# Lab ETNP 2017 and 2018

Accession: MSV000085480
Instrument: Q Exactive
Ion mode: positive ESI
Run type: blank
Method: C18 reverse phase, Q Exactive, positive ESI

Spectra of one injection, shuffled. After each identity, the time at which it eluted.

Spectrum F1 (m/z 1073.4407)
195.063 | 57 C8H12NaO4+ / 213.073 | 8 C8H14NaO5+ / 281.100 | 100 C12H18NaO6+ / 299.109 | 11 C12H20NaO7+ / 367.136 | 46 C16H24NaO8+ / 385.145 | 7 C25H21O4+ / 453.173 | 22 C20H30NaO10+ / 539.210 | 14 / 625.246 | 8 C28H42NaO14+ / 1073.441 | 34 precursor
Assignment: C48H74NaO25+; most likely C48H74O25 as [M+Na]+. No structure assigned. Class: Carboxylic acids and derivatives. Confidence 0.92. It comes off at 4.3 min.
Structure candidates for C48H74O25 [M+Na]+, most likely first: CC(O)CC(=O)OC(C)CC(=O)OC(C)CC(=O)OC(C)CC(=O)OC(C)CC(=O)OC(C)CC(=O)OC(C)CC(=O)OC(C)CC(=O)OC(C)CC(=O)OC(C)CC(=O)OC(C)CC(=O)OC(C)CC(=O)O (in silico) 0.22 | other 0.78

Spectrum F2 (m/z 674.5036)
87.044 | 30 C4H7O2+ / 89.060 | 64 C4H9O2+ / 97.065 | 19 C6H9O+ / 100.112 | 42 / 102.067 | 17 / 115.075 | 26 C6H11O2+ / 117.091 | 100 C6H13O2+ / 133.086 | 38 C6H13O3+ / 175.133 | 47 C9H19O3+ / 233.175 | 17 C12H25O4+
Assignment: Composition C33H72NO12+; not identified further. Class: Organooxygen compounds. Confidence 0.96. It comes off at 5.5 min.

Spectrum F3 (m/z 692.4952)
85.028 | 9 C4H5O2+ / 89.060 | 7 C4H9O2+ / 95.086 | 6 C7H11+ / 97.065 | 14 C6H9O+ / 100.112 | 9 / 135.117 | 28 C10H15+ / 153.127 | 100 C10H17O+ / 171.138 | 78 C10H19O2+ / 189.148 | 7 C10H21O3+ / 341.268 | 12 C20H37O4+
Assignment: C36H70NO11+; most likely C36H66O11 as [M+NH4]+. No structure assigned. Confidence 0.98. It comes off at 5.3 min.
Structure candidates for C36H66O11 [M+NH4]+, most likely first: CCCCCCCC(CC(=O)O)OC(=O)CC(CCCCCCC)OC(=O)CC(CCCCCCC)OC1OC(C)C(O)C(O)C1O (in silico) 0.15 | other 0.85

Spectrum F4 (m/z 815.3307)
195.062 | 35 C8H12NaO4+ / 213.074 | 7 C8H14NaO5+ / 281.099 | 57 C12H18NaO6+ / 299.110 | 7 C12H20NaO7+ / 367.137 | 30 C16H24NaO8+ / 385.147 | 6 C16H26NaO9+ / 453.173 | 19 C20H30NaO10+ / 539.208 | 10 C24H36NaO12+ / 625.245 | 6 C28H42NaO14+ / 815.331 | 100 precursor
Assignment: C36H56NaO19+; most likely C36H56O19 as [M+Na]+. No structure assigned. Class: Carboxylic acids and derivatives. Confidence 0.97. It comes off at 3.8 min.
Structure candidates for C36H56O19 [M+Na]+, most likely first: CC(O)CC(=O)OC(C)CC(=O)OC(C)CC(=O)OC(C)CC(=O)OC(C)CC(=O)OC(C)CC(=O)OC(C)CC(=O)OC(C)CC(=O)OC(C)CC(=O)O 0.61 | other 0.39

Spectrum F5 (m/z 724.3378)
87.044 | 17 C4H7O2+ / 89.060 | 5 C4H9O2+ / 105.055 | 4 / 155.070 | 100 C8H11O3+ / 173.081 | 19 C8H13O4+ / 191.092 | 8 C8H15O5+ / 241.107 | 14 C12H17O5+ / 259.117 | 18 C12H19O6+ / 345.154 | 16 C16H25O8+ / 431.191 | 5 C20H31O10+
Assignment: C32H54NO17+; most likely C32H50O17 as [M+NH4]+. No structure assigned. Class: Carboxylic acids and derivatives. Confidence 1.00. It comes off at 3.6 min.
Structure candidates for C32H50O17 [M+NH4]+, most likely first: CC(O)CC(=O)OC(C)CC(=O)OC(C)CC(=O)OC(C)CC(=O)OC(C)CC(=O)OC(C)CC(=O)OC(C)CC(=O)OC(C)CC(=O)O (in silico) 0.24 | other 0.76

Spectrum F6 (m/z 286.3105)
114.128 | 2 / 128.143 | 10 C8H18N+ / 198.221 | 69 C13H28N+ / 202.216 | 4 C12H28NO+ / 268.300 | 5 C18H38N+ / 286.310 | 100 precursor
Assignment: C18H40NO+; most likely C18H39NO as [M+H]+. No structure assigned. Confidence 0.88. It comes off at 5.8 min.

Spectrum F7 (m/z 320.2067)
97.065 | 100 C6H9O+ / 99.044 | 17 C5H7O2+ / 99.080 | 23 C6H11O+ / 101.060 | 20 C5H9O2+ / 113.060 | 65 C6H9O2+ / 115.075 | 25 C6H11O2+ / 123.080 | 30 / 125.060 | 27 C7H9O2+ / 127.075 | 33 C7H11O2+ / 279.094 | 72
Assignment: Composition C15H30NO6+; not identified further. This ion alone may not settle the call. Confidence 0.98. It comes off at 3.9 min.

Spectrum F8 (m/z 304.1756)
93.070 | 41 C7H9+ / 97.065 | 100 C6H9O+ / 99.044 | 66 C5H7O2+ / 101.060 | 42 C5H9O2+ / 109.065 | 48 C7H9O+ / 111.080 | 81 C7H11O+ / 113.060 | 98 C6H9O2+ / 115.075 | 37 C6H11O2+ / 123.080 | 44 / 151.112 | 36 C10H15O+
Assignment: Composition C14H26NO6+; not identified further. Confidence 0.93. It comes off at 4.8 min.

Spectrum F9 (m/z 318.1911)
95.085 | 31 C7H11+ / 97.065 | 100 C6H9O+ / 99.044 | 92 C5H7O2+ / 101.060 | 64 C5H9O2+ / 109.065 | 29 C7H9O+ / 113.060 | 54 C6H9O2+ / 115.075 | 43 C6H11O2+ / 123.080 | 40 / 157.086 | 38 C8H13O3+ / 294.921 | 38
Assignment: Composition C15H28NO6+; not identified further. Confidence 0.97. It comes off at 5.1 min.

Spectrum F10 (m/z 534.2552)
87.044 | 11 C4H7O2+ / 97.065 | 29 C6H9O+ / 99.044 | 23 C5H7O2+ / 100.112 | 56 / 101.060 | 8 C5H9O2+ / 111.080 | 9 C7H11O+ / 113.060 | 16 C6H9O2+ / 123.080 | 18 / 155.070 | 100 C8H11O3+ / 241.107 | 12 C12H17O5+
Assignment: Composition C24H40NO12+; not identified further. Confidence 0.97. It comes off at 5.6 min.

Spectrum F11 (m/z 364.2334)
95.086 | 18 C7H11+ / 97.065 | 87 C6H9O+ / 99.044 | 100 C5H7O2+ / 101.060 | 53 C5H9O2+ / 111.081 | 23 C7H11O+ / 113.060 | 83 C6H9O2+ / 115.075 | 30 C6H11O2+ / 123.080 | 39 / 304.900 | 37 / 322.910 | 50
Assignment: C17H34NO7+; most likely C17H30O7 as [M+NH4]+. No structure assigned. Confidence 0.90. It comes off at 4.2 min.

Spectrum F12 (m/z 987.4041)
195.063 | 59 C8H12NaO4+ / 213.073 | 9 C8H14NaO5+ / 281.100 | 100 C12H18NaO6+ / 299.109 | 12 C12H20NaO7+ / 367.137 | 52 C16H24NaO8+ / 385.148 | 8 C16H26NaO9+ / 453.173 | 21 C20H30NaO10+ / 539.209 | 14 / 625.245 | 8 C28H42NaO14+ / 987.404 | 52 precursor
Assignment: C44H68NaO23+; most likely C44H68O23 as [M+Na]+. No structure assigned. Class: Carboxylic acids and derivatives. Confidence 0.95. It comes off at 4.1 min.
Structure candidates for C44H68O23 [M+Na]+, most likely first: CC(O)CC(=O)OC(C)CC(=O)OC(C)CC(=O)OC(C)CC(=O)OC(C)CC(=O)OC(C)CC(=O)OC(C)CC(=O)OC(C)CC(=O)OC(C)CC(=O)OC(C)CC(=O)OC(C)CC(=O)O (in silico) 0.22 | other 0.78

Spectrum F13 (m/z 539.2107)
123.042 | 31 C5H8NaO2+ / 137.057 | 8 C6H10NaO2+ / 141.113 | 9 / 181.083 | 9 C8H14NaO3+ / 195.063 | 27 C8H12NaO4+ / 237.110 | 10 C11H18NaO4+ / 281.099 | 45 C12H18NaO6+ / 367.135 | 24 C16H24NaO8+ / 453.173 | 11 C20H30NaO10+ / 539.209 | 100 precursor
Assignment: Composition C24H36NaO12+; not identified further. This ion alone may not settle the call. Confidence 0.95. It comes off at 5.6 min.

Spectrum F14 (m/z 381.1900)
97.065 | 10 C6H9O+ / 123.042 | 17 C5H8NaO2+ / 123.080 | 8 / 137.057 | 11 C6H10NaO2+ / 181.084 | 10 C8H14NaO3+ / 209.078 | 25 C9H14NaO4+ / 223.095 | 14 C10H16NaO4+ / 267.121 | 15 C12H20NaO5+ / 362.861 | 12 / 381.189 | 100 precursor
Assignment: C18H30NaO7+; most likely C18H30O7 as [M+Na]+. No structure assigned. Confidence 0.93. It comes off at 4.0 min.

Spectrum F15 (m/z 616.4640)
89.060 | 9 C4H9O2+ / 97.065 | 11 C6H9O+ / 99.080 | 6 C6H11O+ / 100.112 | 38 / 115.075 | 23 C6H11O2+ / 117.091 | 100 C6H13O2+ / 123.042 | 7 / 123.080 | 10 / 175.133 | 41 C9H19O3+ / 233.175 | 16 C12H25O4+
Assignment: Composition C30H66NO11+; not identified further. Class: Organooxygen compounds. Confidence 0.99. It comes off at 5.3 min.

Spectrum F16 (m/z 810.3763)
87.044 | 12 C4H7O2+ / 155.070 | 100 C8H11O3+ / 173.081 | 10 C8H13O4+ / 191.092 | 5 C8H15O5+ / 241.107 | 13 C12H17O5+ / 259.117 | 17 C12H19O6+ / 277.128 | 4 / 345.154 | 11 C16H25O8+ / 431.190 | 5 C20H31O10+
Assignment: C36H60NO19+; most likely C36H56O19 as [M+NH4]+. No structure assigned. Class: Carboxylic acids and derivatives. Confidence 0.96. It comes off at 3.8 min.
Structure candidates for C36H56O19 [M+NH4]+, most likely first: CC(O)CC(=O)OC(C)CC(=O)OC(C)CC(=O)OC(C)CC(=O)OC(C)CC(=O)OC(C)CC(=O)OC(C)CC(=O)OC(C)CC(=O)OC(C)CC(=O)O 0.53 | other 0.47

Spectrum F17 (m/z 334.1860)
95.085 | 18 C7H11+ / 97.065 | 100 C6H9O+ / 99.044 | 23 C5H7O2+ / 101.060 | 40 C5H9O2+ / 109.065 | 35 C7H9O+ / 111.080 | 16 C7H11O+ / 113.060 | 46 C6H9O2+ / 115.075 | 33 C6H11O2+ / 123.080 | 19 / 169.086 | 26 C9H13O3+
Assignment: C15H28NO7+; most likely C15H24O7 as [M+NH4]+. No structure assigned. Confidence 0.88. It comes off at 4.5 min.
Structure candidates for C15H24O7 [M+NH4]+, most likely first: CC1(C)OCC(C2OC(C)(C)OC2C2OC(C)(C)OC2=O)O1 0.11 | other 0.89

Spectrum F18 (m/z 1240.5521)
87.044 | 6 C4H7O2+ / 155.070 | 100 C8H11O3+ / 173.081 | 6 C8H13O4+ / 241.107 | 17 C12H17O5+ / 259.118 | 11 C12H19O6+ / 327.144 | 6 C16H23O7+ / 345.156 | 10 C19H23NO5+• / 431.188 | 3
Assignment: C56H90NO29+; most likely C56H86O29 as [M+NH4]+. No structure assigned. Class: Carboxylic acids and derivatives. Confidence 0.95. It comes off at 4.6 min.
Structure candidates for C56H86O29 [M+NH4]+, most likely first: CC(O)CC(=O)OC(C)CC(=O)OC(C)CC(=O)OC(C)CC(=O)OC(C)CC(=O)OC(C)CC(=O)OC(C)CC(=O)OC(C)CC(=O)OC(C)CC(=O)OC(C)CC(=O)OC(C)CC(=O)OC(C)CC(=O)OC(C)CC(=O)OC(C)CC(=O)O (in silico) 0.21 | other 0.79

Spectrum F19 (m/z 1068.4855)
87.044 | 8 C4H7O2+ / 155.070 | 100 C8H11O3+ / 173.081 | 8 C8H13O4+ / 241.107 | 16 C12H17O5+ / 259.118 | 11 C12H19O6+ / 327.144 | 5 C16H23O7+ / 345.155 | 10 C16H25O8+ / 431.192 | 4
Assignment: C48H78NO25+; most likely C48H74O25 as [M+NH4]+. No structure assigned. Class: Carboxylic acids and derivatives. Confidence 0.90. It comes off at 4.3 min.
Structure candidates for C48H74O25 [M+NH4]+, most likely first: CC(O)CC(=O)OC(C)CC(=O)OC(C)CC(=O)OC(C)CC(=O)OC(C)CC(=O)OC(C)CC(=O)OC(C)CC(=O)OC(C)CC(=O)OC(C)CC(=O)OC(C)CC(=O)OC(C)CC(=O)OC(C)CC(=O)O (in silico) 0.21 | other 0.79

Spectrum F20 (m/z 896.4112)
87.044 | 13 C4H7O2+ / 155.070 | 100 C8H11O3+ / 173.081 | 11 C8H13O4+ / 191.092 | 3 / 241.108 | 19 C12H17O5+ / 259.118 | 15 C12H19O6+ / 277.129 | 4 / 327.145 | 3 / 345.155 | 14 C16H25O8+ / 431.190 | 3
Assignment: C40H66NO21+; most likely C40H62O21 as [M+NH4]+. No structure assigned. Class: Carboxylic acids and derivatives. Confidence 0.91. It comes off at 4.0 min.
Structure candidates for C40H62O21 [M+NH4]+, most likely first: CC(O)CC(=O)OC(C)CC(=O)OC(C)CC(=O)OC(C)CC(=O)OC(C)CC(=O)OC(C)CC(=O)OC(C)CC(=O)OC(C)CC(=O)OC(C)CC(=O)OC(C)CC(=O)O 0.55 | other 0.45

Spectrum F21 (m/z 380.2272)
95.049 | 17 C6H7O+ / 95.085 | 20 C7H11+ / 97.065 | 100 C6H9O+ / 99.044 | 83 C5H7O2+ / 100.112 | 19 / 101.060 | 42 C5H9O2+ / 111.080 | 28 C7H11O+ / 113.060 | 47 C6H9O2+ / 115.075 | 26 C6H11O2+ / 123.080 | 42
Assignment: C17H34NO8+; most likely C17H30O8 as [M+NH4]+. No structure assigned. Confidence 0.92. It comes off at 4.7 min.

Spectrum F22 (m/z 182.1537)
98.096 | 3 C6H12N+ / 107.086 | 4 C8H11+ / 123.080 | 11 / 123.117 | 3 C9H15+ / 124.112 | 16 C8H14N+ / 125.096 | 44 C8H13O+ / 141.113 | 9 / 164.143 | 11 C11H18N+ / 165.127 | 3 C11H17O+ / 182.154 | 100 precursor
Assignment: Composition C11H20NO+; not identified further. Confidence 0.99. It comes off at 4.0 min.

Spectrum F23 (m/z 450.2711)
97.065 | 100 C6H9O+ / 99.044 | 58 C5H7O2+ / 101.060 | 34 C5H9O2+ / 109.065 | 33 C7H9O+ / 113.060 | 50 C6H9O2+ / 115.075 | 35 C6H11O2+ / 123.081 | 62 / 413.881 | 33 / 414.864 | 48 / 431.890 | 65
Assignment: C21H40NO9+; most likely C21H36O9 as [M+NH4]+. No structure assigned. Confidence 0.92. It comes off at 4.2 min.

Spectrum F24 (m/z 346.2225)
95.085 | 79 C7H11+ / 97.065 | 100 C6H9O+ / 99.044 | 55 C5H7O2+ / 101.060 | 51 C5H9O2+ / 111.080 | 56 C7H11O+ / 113.060 | 32 C6H9O2+ / 121.101 | 46 C9H13+ / 123.081 | 72 / 137.096 | 34 C9H13O+ / 346.223 | 27 precursor
Assignment: Composition C17H32NO6+; not identified further. Confidence 0.96. It comes off at 4.6 min.

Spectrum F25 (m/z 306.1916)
79.055 | 8 C6H7+ / 81.070 | 6 C6H9+ / 95.049 | 10 C6H7O+ / 97.065 | 39 C6H9O+ / 99.044 | 13 C5H7O2+ / 101.060 | 15 C5H9O2+ / 111.080 | 22 C7H11O+ / 113.060 | 100 C6H9O2+ / 115.075 | 7 C6H11O2+ / 123.081 | 8
Assignment: C14H28NO6+; most likely C14H24O6 as [M+NH4]+. No structure assigned. Confidence 0.94. It comes off at 4.2 min.
